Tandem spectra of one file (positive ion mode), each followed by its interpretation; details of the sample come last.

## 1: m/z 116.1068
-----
(70.0651;100) <C4H8N+ (loss of C2H6O)>
(72.0808;41) <C4H10N+ (loss of C2H4O)>
(73.0845;8)
(94.0072;7)
(94.0551;6)
(98.0966;13) <C6H12N+ (loss of H2O)>
(100.0196;5)
(116.1073;7) <precursor>
-----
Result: The ion is C6H14NO+. Elutes at 652 s. CE 50.

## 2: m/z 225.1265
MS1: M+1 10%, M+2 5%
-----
(58.0653;100) <C3H8N+ (loss of C5H13NO3S)>
(99.8960;20)
(168.0689;68) <C5H14NO3S+ (loss of C3H7N)>
(225.1267;55) <precursor>
-----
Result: The ion is C8H21N2O3S+. Elutes at 653 s. CE 50.

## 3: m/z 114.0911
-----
(43.0177;5) <C2H3O+ (loss of C4H9N)>
(44.0494;100) <C2H6N+ (loss of C4H6O)>
(58.0651;8) <C3H8N+ (loss of C3H4O)>
(59.0077;3)
(70.0650;5) <C4H8N+ (loss of C2H4O)>
(72.0809;19) <C4H10N+ (loss of C2H2O)>
(86.0604;6) <C4H8NO+ (loss of C2H4)>
(86.0713;12)
(94.0304;3)
(114.0911;23) <precursor>
-----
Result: The ion is C6H12NO+. Elutes at 653 s. CE 50.

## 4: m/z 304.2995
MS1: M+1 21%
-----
(58.0651;36) <C3H8N+>
(91.0542;100) <C7H7+>
(212.2367;26) <C14H30N+ (loss of C7H8)>
(304.2998;82) <precursor>
-----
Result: Benzododecinium, CCCCCCCCCCCC[N+](C)(C)Cc1ccccc1 or a close isomer (C21H38N, [M]+). Elutes at 652 s. CE 50.
Ranked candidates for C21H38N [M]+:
  Benzododecinium, CCCCCCCCCCCC[N+](C)(C)Cc1ccccc1, p=0.97
  something else, p=0.03

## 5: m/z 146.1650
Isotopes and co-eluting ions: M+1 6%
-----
(58.0653;8) <C3H8N+ (loss of C4H12N2)>
(72.0807;100) <C4H10N+ from *CCCCN>
(75.0918;6) <C3H11N2+ (loss of C4H9N)>
(84.0807;9)
(86.0963;3)
(112.1121;20)
(129.1386;7) <C7H17N2+ (loss of NH3)>
(146.1652;8) <precursor>
-----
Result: [M+H]+ of spermidine (C7H19N3); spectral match. NCCCCNCCCN. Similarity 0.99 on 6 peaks. Elutes at 652 s. CE 50.

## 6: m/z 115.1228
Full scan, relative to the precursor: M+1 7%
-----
(44.0494;3)
(55.0542;24) <C4H7+ (loss of C2H8N2)>
(70.0652;6) <C4H8N+ (loss of C2H7N)>
(72.0808;100) <C4H10N+ (loss of C2H5N)>
(98.0967;6) <C6H12N+ (loss of NH3)>
(106.9451;2)
(115.1231;5) <precursor>
-----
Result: Likely formula C6H14N2 ([M+H]+, ion C6H15N2+). Elutes at 652 s. CE 50.
Ranked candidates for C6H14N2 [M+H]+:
  2,4,5-trimethylimidazolidine, CC1NC(C)C(C)N1, p=0.05
  2-methyl-1,3-diazepane, CC1NCCCCN1, p=0.04
  N'-ethenylbutane-1,4-diamine, C=CNCCCCN, p=0.04
  2-(aziridin-1-yl)-2-methylpropan-1-amine, CC(C)(CN)N1CC1, p=0.03
  something else, p=0.84

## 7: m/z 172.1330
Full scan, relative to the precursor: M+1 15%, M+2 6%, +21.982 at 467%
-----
(50.9248;47)
(67.0543;100) <C5H7+ (loss of C4H11NO2)>
(104.0273;49)
(109.1007;68) <C8H13+ (loss of CH5NO2)>
-----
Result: The ion is C9H18NO2+. Elutes at 653 s. CE 50.

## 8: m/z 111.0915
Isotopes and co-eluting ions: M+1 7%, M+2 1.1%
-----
(42.0338;1) <C2H4N+ (loss of C4H7N)>
(43.0540;1)
(70.0651;18) <C4H8N+ (loss of C2H3N)>
(111.0916;100) <precursor>
-----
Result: The ion is C6H11N2+. Elutes at 654 s. CE 50.

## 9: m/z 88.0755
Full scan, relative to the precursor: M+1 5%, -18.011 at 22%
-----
(43.0179;24) <C2H3O+ (loss of C2H7N)>
(50.0628;8)
(70.0652;58) <C4H8N+ (loss of H2O)>
(71.0494;8) <C4H7O+ (loss of NH3)>
(88.0757;100) <precursor>
-----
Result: Likely formula C4H9NO ([M+H]+, ion C4H10NO+). Elutes at 652 s. CE 50.
Ranked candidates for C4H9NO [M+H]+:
  3-aminobutan-2-one, CC(=O)C(C)N, p=0.23
  4-iminobutan-2-ol, CC(O)CC=N, p=0.03
  something else, p=0.74

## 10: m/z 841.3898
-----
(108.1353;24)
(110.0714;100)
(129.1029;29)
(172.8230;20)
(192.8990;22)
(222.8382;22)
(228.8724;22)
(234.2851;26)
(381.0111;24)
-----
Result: Not annotated. Elutes at 650 s. CE 50.

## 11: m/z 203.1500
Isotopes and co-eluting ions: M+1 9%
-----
(70.0651;100) <C4H8N+ (loss of C4H11N3O2)>
(84.0811;55) <C5H10N+ (loss of C3H9N3O2)>
(112.1125;67) <C7H14N+ (loss of CH5N3O2)>
(113.8454;40)
(129.1393;46) <C7H17N2+ (loss of CH2N2O2)>
-----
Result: The ion is C8H19N4O2+. Elutes at 650 s. CE 50.
Ranked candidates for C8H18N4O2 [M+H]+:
  CN=C(N)N(C)CCCC(N)C(=O)O, p=0.15
  something else, p=0.85

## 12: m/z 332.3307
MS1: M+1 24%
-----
(58.0650;39) <C3H8N+>
(91.0541;100) <C7H7+>
(240.2687;23) <C16H34N+ (loss of C7H8)>
(332.3310;76) <precursor>
-----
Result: The ion is C23H42N+. Elutes at 653 s. CE 50.

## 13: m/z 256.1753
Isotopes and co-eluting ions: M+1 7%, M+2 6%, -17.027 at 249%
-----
(78.0546;70)
(86.8668;84)
(89.0600;100) <C4H9O2+ (loss of C6H17NO4)>
(91.9548;84)
-----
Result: The ion is C10H26NO6+. Another ion of the same compound would help confirm this. Elutes at 651 s. CE 50.

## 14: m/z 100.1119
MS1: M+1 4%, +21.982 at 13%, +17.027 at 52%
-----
(55.0543;23) <C4H7+ (loss of C2H7N)>
(61.9290;6)
(72.0724;6)
(72.0806;11) <C4H10N+ (loss of C2H4)>
(83.0854;11) <C6H11+ (loss of NH3)>
(100.1120;100) <precursor>
-----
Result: The ion is C6H14N+. Elutes at 650 s. CE 50.

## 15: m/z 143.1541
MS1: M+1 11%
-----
(55.0543;15) <C4H7+ (loss of C4H12N2)>
(72.0809;46) <C4H10N+ (loss of C4H9N)>
(100.1122;100) <C6H14N+ (loss of C2H5N)>
(143.1542;14) <precursor>
-----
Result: The ion is C8H19N2+. Elutes at 652 s. CE 50.

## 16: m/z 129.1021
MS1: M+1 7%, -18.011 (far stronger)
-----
(58.0650;10) <C3H8N+ (loss of C3H5NO)>
(89.9719;10)
(112.0997;50)
(112.1121;16)
(129.1019;100) <precursor>
-----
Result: The ion is C6H13N2O+. Possibly formed in the source. Elutes at 651 s. CE 50.

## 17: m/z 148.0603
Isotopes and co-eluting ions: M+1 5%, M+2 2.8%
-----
(56.0496;10) <C3H6N+ (loss of C2H4O4)>
(84.0443;100) <C4H6NO+ (loss of CH2O2 + H2O)>
(85.0285;2) <C4H5O2+ (loss of CH5NO2)>
(102.0549;22) <C4H8NO2+ (loss of CH2O2)>
(130.0500;19) <C5H8NO3+ (loss of H2O)>
(148.0607;7) <precursor>
-----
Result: glutamic acid, C5H9NO4, [M+H]+, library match (level 2). SMILES OC(=O)CCC(N)C(=O)O. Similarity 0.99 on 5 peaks. Elutes at 653 s. CE 50.

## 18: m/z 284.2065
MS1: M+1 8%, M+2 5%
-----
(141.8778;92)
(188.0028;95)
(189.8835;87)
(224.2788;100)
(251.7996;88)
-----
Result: No annotation. Elutes at 651 s. CE 50.

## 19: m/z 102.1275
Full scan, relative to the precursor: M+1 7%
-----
(46.0651;9) <C2H8N+ (loss of C4H8)>
(56.0491;4)
(58.0651;8) <C3H8N+ (loss of C3H8)>
(74.0963;13) <C4H12N+ (loss of C2H4)>
(84.0442;7)
(102.1277;100) <precursor>
-----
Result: The ion is C6H16N+. Elutes at 654 s. CE 50.

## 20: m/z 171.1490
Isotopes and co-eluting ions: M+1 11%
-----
(46.0652;100) <C2H8N+ (loss of C7H11NO)>
(55.0543;35) <C4H7+ (loss of C5H12N2O)>
(72.0445;85) <C3H6NO+ (loss of C6H13N)>
(85.8867;22)
(89.0712;46) <C3H9N2O+ (loss of C6H10)>
(171.1500;52) <precursor>
-----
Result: Likely formula C9H18N2O ([M+H]+, ion C9H19N2O+). Elutes at 649 s. CE 50.
Ranked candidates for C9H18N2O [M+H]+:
  3-Cyclohexyl-1,1-dimethylurea, CN(C)C(=O)NC1CCCCC1, p=0.31
  something else, p=0.69

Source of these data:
Instrument: Thermo Orbitrap Exploris 240
Run type: pooled QC
This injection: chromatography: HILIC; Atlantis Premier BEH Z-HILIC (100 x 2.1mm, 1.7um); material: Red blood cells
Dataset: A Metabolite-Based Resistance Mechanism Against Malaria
